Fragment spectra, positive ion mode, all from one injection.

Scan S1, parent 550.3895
++++, above 70% of base peak: [184.0732 [C5H15NO4P+]]
++, 10-30%: [104.1080 [C5H14NO+]; 550.3863 [precursor]]
+, below 10%: [125.0001 [C2H6O4P+]; 185.0774; 240.0969; 258.1101; 367.3240; 478.3363; 532.3741]
Assignment: Level 3: LPC 20:1 | C28H56NO7P | [M+H]+. It comes off at 443 s.

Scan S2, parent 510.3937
++++, above 70% of base peak: [184.0734]
+++, 30-70%: [104.1080 [C5H14NO+]; 510.3928 [precursor]]
++, 10-30%: [125.0005 [C2H6O4P+]]
+, below 10%: [86.0972 [C5H12N+]; 105.1103; 181.0282; 185.0753; 508.3773]
Assignment: C26H56NO6P, seen as [M+H]+: LPC O-18:0. Class: ether lysophosphatidylcholine. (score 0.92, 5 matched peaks). It comes off at 446 s.

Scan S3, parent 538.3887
++++, above 70% of base peak: [184.0733 [C5H15NO4P+]]
++, 10-30%: [104.1076 [C5H14NO+]; 538.3889 [precursor]]
+, below 10%: [125.0003 [C2H6O4P+]; 185.0768; 258.1101; 355.3219; 520.3785 [C27H55NO6P+ (loss of H2O)]]
Assignment: Lipid: LPC 19:0 (C27H56NO7P, [M+H]+). It comes off at 452 s.

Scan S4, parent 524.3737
++++, above 70% of base peak: [184.0735]
++, 10-30%: [104.1083 [C5H14NO+]; 524.3744 [precursor]]
+, below 10%: [86.0969; 125.0019; 185.0776; 258.1108; 341.3059 [C21H41O3+ (loss of C5H14NO4P)]; 478.3325; 506.3630 [C26H53NO6P+ (loss of H2O)]]
Assignment: lysophosphatidylcholine; LPC 18:0; C26H54NO7P; [M+H]+. Branching and the place of the chain on the backbone are not determined. It comes off at 454 s.

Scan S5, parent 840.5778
++++, above 70% of base peak: [184.0733; 657.5089; 781.5040 [C41H75NaO10P+ (loss of C3H9N)]]
+++, 30-70%: [658.5143; 840.5748 [precursor]]
++, 10-30%: [146.9810 [C2H5NaO4P+]; 659.5154; 782.5132]
+, below 10%: [104.1074; 124.9994; 185.0741; 478.3278; 497.2287; 502.3340; 575.5041; 576.5073; 577.5197; 597.4950; 655.5065; 656.5020; 660.5146; 721.4858; 758.5804; 779.4956; 780.5546; 783.5044; 784.4954; 838.5657]
Assignment: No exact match. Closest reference: PC 34:1 ([M+Na]+ 782.5670), shifted by +58.0055 (+C2H2O2). Likely C44H84NO10P, observed as [M+Na]+. Treat the relationship as a lead only. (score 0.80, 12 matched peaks). It comes off at 455 s.

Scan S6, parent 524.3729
++++, above 70% of base peak: [184.0732 [C5H15NO4P+]]
++, 10-30%: [104.1076 [C5H14NO+]; 524.3694 [precursor]]
+, below 10%: [86.0977; 124.9996; 185.0767; 258.1104; 341.3043 [C21H41O3+ (loss of C5H14NO4P)]; 478.3318 [C24H49NO6P+ (loss of C2H6O)]; 506.3612]
Assignment: [M+H]+ of LPC 18:0, C26H54NO7P (rule-based lipid annotation). It comes off at 455 s.

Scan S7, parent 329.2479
++++, above 70% of base peak: [105.0705 [C8H9+]; 119.0861 [C9H11+]; 131.0858 [C10H11+ (loss of C12H22O2)]; 133.1014 [C10H13+ (loss of C12H20O2)]; 145.1012 [C11H13+ (loss of C11H20O2)]; 159.1165 [C12H15+ (loss of C10H18O2)]]
+++, 30-70%: [91.0558 [C7H7+]; 93.0709 [C7H9+]; 107.0854 [C8H11+]; 117.0701 [C9H9+]; 121.1017 [C9H13+]; 143.0850 [C11H11+ (loss of C11H22O2)]; 147.1173 [C11H15+ (loss of C11H18O2)]; 157.1016 [C12H13+ (loss of C10H20O2)]; 161.1325 [C12H17+ (loss of C10H16O2)]; 169.1007 [C13H13+ (loss of C9H20O2)]; 171.1169 [C13H15+ (loss of C9H18O2)]; 173.1319 [C13H17+ (loss of C9H16O2)]; 185.1324 [C14H17+ (loss of C8H16O2)]; 187.1485 [C14H19+ (loss of C8H14O2)]; 201.1638 [C15H21+ (loss of C7H12O2)]; 215.1795 [C16H23+ (loss of C6H10O2)]; 329.2472 [precursor]]
++, 10-30%: [95.0864 [C7H11+]; 129.0699 [C10H9+]; 175.1481 [C13H19+ (loss of C9H14O2)]; 183.1169 [C14H15+ (loss of C8H18O2)]; 199.1486]
Assignment: C22H32O2, seen as [M+H]+: FA 22:6. The chain is known only by its carbons and double bonds. Compound class: fatty acid. It comes off at 467 s.

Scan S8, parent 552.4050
++++, above 70% of base peak: [184.0743; 337.2045]
+++, 30-70%: [319.1956; 478.3302 [C24H49NO6P+ (loss of C4H10O)]]
++, 10-30%: [320.1961; 338.2105; 355.2139; 419.2542; 479.3343; 502.3337; 552.4028 [precursor]]
+, below 10%: [104.1082 [C5H14NO+]; 105.1088; 124.9996 [C2H6O4P+]; 137.1389; 149.1356; 163.0149 [C5H8O4P+]; 181.0266; 185.0772; 273.1438; 331.2117; 332.2152; 339.2088; 369.3353 [C23H45O3+ (loss of C5H14NO4P)]; 420.2553; 444.2615; 480.3322; 535.3966]
Assignment: [M+H]+ of LPC 20:0, C28H58NO7P (rule-based lipid annotation). The spectrum gives chain length, not branching or attachment site. It comes off at 471 s.

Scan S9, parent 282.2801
++++, above 70% of base peak: [93.0713 [C7H9+ (loss of C11H27NO)]; 95.0866 [C7H11+ (loss of C11H25NO)]; 97.0655 [C6H9O+ (loss of C12H27N)]; 107.0859 [C8H11+ (loss of C10H25NO)]; 121.1016 [C9H13+ (loss of C9H23NO)]; 240.2690 [C16H34N+ (loss of C2H2O)]]
+++, 30-70%: [83.0871 [C6H11+ (loss of C12H25NO)]; 97.1019 [C7H13+ (loss of C11H23NO)]; 100.0768 [C5H10NO+ (loss of C13H26)]; 109.1020 [C8H13+ (loss of C10H23NO)]; 111.0805 [C7H11O+ (loss of C11H25N)]; 114.0910 [C6H12NO+ (loss of C12H24)]; 125.0961 [C8H13O+ (loss of C10H23N)]; 135.1174 [C10H15+ (loss of C8H21NO)]; 149.1343]
++, 10-30%: [79.0565; 81.0717 [C6H9+]; 91.0543 [C7H7+ (loss of C11H29NO)]; 100.1135 [C6H14N+ (loss of C12H22O)]; 111.1167 [C8H15+ (loss of C10H21NO)]; 123.1167 [C9H15+ (loss of C9H21NO)]; 128.1061 [C7H14NO+ (loss of C11H22)]; 139.1111 [C9H15O+ (loss of C9H21N)]; 163.1488; 198.2211 [C13H28N+ (loss of C5H8O)]; 247.2405 [C18H31+ (loss of H2O + NH3)]; 265.2521 [C18H33O+ (loss of NH3)]; 282.2783 [precursor]]
Assignment: Ion formula C18H36NO+; adduct and structure open. Class: Fatty Acyls. It comes off at 473 s.

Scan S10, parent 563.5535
++++, above 70% of base peak: [282.2793 [C18H36NO+]]
++, 10-30%: [247.2422 [C18H31+]; 265.2526 [C18H33O+]; 283.2828]
+, below 10%: [95.0863 [C7H11+]; 97.1023 [C7H13+]; 109.1018 [C8H13+]; 111.0813 [C7H11O+]; 111.1176 [C8H15+]; 114.0921 [C6H12NO+]; 121.1014 [C9H13+]; 125.0968 [C8H13O+]; 128.1068 [C7H14NO+]; 135.1171 [C10H15+]; 139.1124 [C9H15O+]; 142.1230 [C8H16NO+]; 149.1326 [C11H17+]; 153.1278; 156.1384 [C9H18NO+]; 163.1481 [C12H19+]; 170.1541; 177.1633 [C13H21+]; 184.1705; 191.1795 [C14H23+]; 198.1863; 212.2005; 248.2456; 266.2565]
Assignment: Ion formula C36H71N2O2+; adduct and structure open. Class: Fatty Acyls. It comes off at 473 s.

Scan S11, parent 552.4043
++++, above 70% of base peak: [184.0733 [C5H15NO4P+]]
++, 10-30%: [104.1076 [C5H14NO+]; 552.4053 [precursor]]
+, below 10%: [125.0014; 185.0774; 258.1111; 369.3358; 534.3921 [C28H57NO6P+ (loss of H2O)]]
Assignment: Level 3: LPC 20:0 | C28H58NO7P | [M+H]+. The spectrum gives chain length, not branching or attachment site. It comes off at 477 s.

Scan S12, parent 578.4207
++++, above 70% of base peak: [184.0736]
++, 10-30%: [104.1076 [C5H14NO+]; 578.4209 [precursor]]
+, below 10%: [125.0026; 185.0757; 258.1104; 560.4090 [C30H59NO6P+ (loss of H2O)]; 561.4204]
Assignment: Lipid: LPC 22:1 (C30H60NO7P, [M+H]+). It comes off at 481 s.

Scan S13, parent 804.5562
++++, above 70% of base peak: [146.9821 [C2H5NaO4P+]; 184.0732]
+++, 30-70%: [621.4883; 622.4916; 745.4803 [C41H71NaO8P+ (loss of C3H9N)]; 804.5549 [precursor]]
++, 10-30%: [599.5092; 623.4996; 746.4856; 747.4928 [C41H73NaO8P+ (loss of C3H7N)]]
+, below 10%: [86.0987; 164.9924 [C2H7NaO5P+]; 185.0766; 263.2368; 465.2392; 502.3289; 524.3132; 600.5097; 601.5186; 602.5248; 624.5093; 748.4973]
Assignment: Ion formula C44H80NNaO8P+; adduct and structure open. Class: Glycerophospholipids. It comes off at 483 s.

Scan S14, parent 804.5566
++++, above 70% of base peak: [184.0735]
+++, 30-70%: [146.9825; 621.4876; 745.4826 [C41H71NaO8P+ (loss of C3H9N)]; 804.5549 [precursor]]
++, 10-30%: [599.5087; 622.4935; 623.5011; 746.4871; 747.4922 [C41H73NaO8P+ (loss of C3H7N)]]
+, below 10%: [164.9913 [C2H7NaO5P+]; 185.0788; 263.2368; 443.2537; 465.2403; 502.3279; 503.3376; 600.5121; 601.5162; 602.5228; 624.5031; 748.4994]
Assignment: Ion formula C44H80NNaO8P+; adduct and structure open. Class: Glycerophospholipids. It comes off at 485 s.

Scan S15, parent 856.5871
++++, above 70% of base peak: [184.0744]
+++, 30-70%: [673.5221; 797.5107 [C45H75NaO8P+ (loss of C3H9N)]; 856.5838 [precursor]]
++, 10-30%: [146.9823; 674.5245; 798.5177]
+, below 10%: [185.0762; 283.0187; 307.0417; 313.2769; 443.2507; 502.3333; 506.3650; 513.2384 [C27H39NaO6P+]; 550.3272; 575.5021; 597.4886; 599.5040; 651.5383; 652.5429; 671.4973; 675.5274; 795.4745; 799.5136; 854.5569]
Assignment: Ion formula C48H84NNaO8P+; adduct and structure open. Class: Glycerophospholipids. It comes off at 490 s.

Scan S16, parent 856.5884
++++, above 70% of base peak: [184.0732]
+++, 30-70%: [673.5193; 797.5163 [C45H75NaO8P+ (loss of C3H9N)]; 856.5877]
++, 10-30%: [146.9832; 651.5359; 674.5245; 798.5165]
+, below 10%: [86.1001; 159.1223; 185.0766; 283.0209; 469.2746; 502.3261; 513.2353 [C27H39NaO6P+]; 528.3447; 572.3137; 575.5043; 599.5045; 652.5394; 671.5029; 675.5328; 795.4990; 799.5116; 854.5815]
Assignment: Ion formula C48H84NNaO8P+; adduct and structure open. Class: Glycerophospholipids. It comes off at 491 s.

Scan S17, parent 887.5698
++++, above 70% of base peak: [627.5389 [C41H71O4+]]
+++, 30-70%: [341.3049 [C21H41O3+]; 628.5400]
++, 10-30%: [184.0721; 269.2309; 342.3068]
+, below 10%: [95.0877; 97.1023; 105.0693 [C8H9+]; 109.1004 [C8H13+]; 125.1306; 131.0871; 133.1000; 161.1334; 201.1618 [C15H21+]; 203.1769 [C15H23+]; 204.1915; 267.2673; 283.0215; 287.2353; 361.2811; 362.2834; 395.3140; 503.3266; 625.5195; 629.5425; 705.5082; 829.4959]
Assignment: Likely formula C47H83O13P ([M+H]+, ion C47H84O13P+). Class: Glycerophospholipids. It comes off at 493 s.

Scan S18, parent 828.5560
++++, above 70% of base peak: [645.4875]
+++, 30-70%: [146.9820 [C2H5NaO4P+]; 184.0730; 646.4940; 769.4814 [C43H71NaO8P+ (loss of C3H9N)]; 828.5550 [precursor]]
++, 10-30%: [623.5065; 647.4922; 770.4858]
+, below 10%: [86.0966; 164.9915 [C2H7NaO5P+]; 185.0749; 441.2437; 478.3327; 502.3316; 513.2390 [C27H39NaO6P+]; 624.5087; 771.4923 [C43H73NaO8P+ (loss of C3H7N)]]
Assignment: Ion formula C46H80NNaO8P+; adduct and structure open. Class: Glycerophospholipids. It comes off at 512 s.

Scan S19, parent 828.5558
++++, above 70% of base peak: [645.4883]
+++, 30-70%: [146.9821; 184.0738; 646.4922; 769.4814 [C43H71NaO8P+ (loss of C3H9N)]; 828.5558 [precursor]]
++, 10-30%: [623.5068; 647.4984; 770.4865]
+, below 10%: [164.9915; 441.2371; 513.2396; 624.5101; 771.4905]
Assignment: Ion formula C46H80NNaO8P+; adduct and structure open. Class: Glycerophospholipids. It comes off at 513 s.

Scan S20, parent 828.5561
++++, above 70% of base peak: [645.4887]
+++, 30-70%: [146.9822; 184.0739; 646.4914; 769.4825 [C43H71NaO8P+ (loss of C3H9N)]; 828.5548 [precursor]]
++, 10-30%: [623.5060; 770.4861]
+, below 10%: [86.0986; 164.9925; 185.0790; 239.2378; 441.2392; 478.3285; 513.2380 [C27H39NaO6P+]; 624.5079; 647.4982; 771.4879]
Assignment: Ion formula C46H80NNaO8P+; adduct and structure open. Class: Glycerophospholipids. It comes off at 514 s.

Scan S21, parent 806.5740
++++, above 70% of base peak: [184.0739]
++, 10-30%: [185.0766; 806.5734 [precursor]]
+, below 10%: [125.0002 [C2H6O4P+]]
Assignment: Level 3: PC 38:6 | C46H80NO8P | [M+H]+. Sum composition; the individual chains are not resolved. It comes off at 516 s.

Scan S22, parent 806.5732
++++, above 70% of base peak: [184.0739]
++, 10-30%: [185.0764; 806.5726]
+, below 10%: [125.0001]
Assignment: PC 38:6, C46H80NO8P, [M+H]+; phosphatidylcholine by its class-specific fragments. Sum composition; the individual chains are not resolved. It comes off at 517 s.

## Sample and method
Sample origin: Mus musculus
MS platform: impact
Study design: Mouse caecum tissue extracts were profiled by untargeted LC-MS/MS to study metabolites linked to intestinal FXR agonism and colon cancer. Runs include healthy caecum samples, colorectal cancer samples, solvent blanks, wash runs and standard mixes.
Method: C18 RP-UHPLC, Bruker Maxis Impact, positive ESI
Health: colorectal cancer
Material: caecum tissue
Extract: methanol-water (1:1)
Data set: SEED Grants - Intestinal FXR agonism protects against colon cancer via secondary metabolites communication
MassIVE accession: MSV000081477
